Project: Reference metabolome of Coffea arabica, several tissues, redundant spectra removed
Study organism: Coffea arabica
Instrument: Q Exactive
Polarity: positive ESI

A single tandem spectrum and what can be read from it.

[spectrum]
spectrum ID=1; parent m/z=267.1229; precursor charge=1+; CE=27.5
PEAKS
(55.0551) 5 (C4H7+)
(57.0344) 7 (C3H5O+)
(67.0551) 7 (C5H7+)
(69.0707) 12 (C5H9+)
(79.0549) 8 (C6H7+)
(81.0342) 34 (C5H5O+)
(81.0706) 10 (C6H9+)
(88.0400) 7
(91.0548) 19 (C7H7+)
(92.0583) 8
(93.0703) 7 (C7H9+)
(95.0496) 10 (C6H7O+)
(95.0860) 5 (C7H11+)
(102.0555) 11
(103.0592) 6
(105.0704) 9 (C8H9+)
(107.0861) 5 (C8H11+)
(119.0857) 7 (C9H11+)
(128.0620) 6
(129.0702) 16 (C10H9+)
(131.0858) 14 (C10H11+)
(141.0697) 6 (C11H9+)
(144.0573) 7
(147.1171) 7 (C11H15+)
(148.0602) 8
(157.0644) 6 (C11H9O+)
(159.0805) 22 (C11H11O+)
(161.0960) 5 (C11H13O+)
(187.0755) 11 (C12H11O2+)
(189.0911) 7 (C12H13O2+)
(193.1231) 6 (C12H17O2+)
(204.0783) 9
(219.1018) 5 (C13H15O3+)
(231.1015) 5 (C14H15O3+)
(249.1124) 100 (C14H17O4+)
(267.1209) 11 (precursor)
Annotation: Likely formula C14H18O5 ([M+H]+, ion C14H19O5+). Estimated probability 0.92.
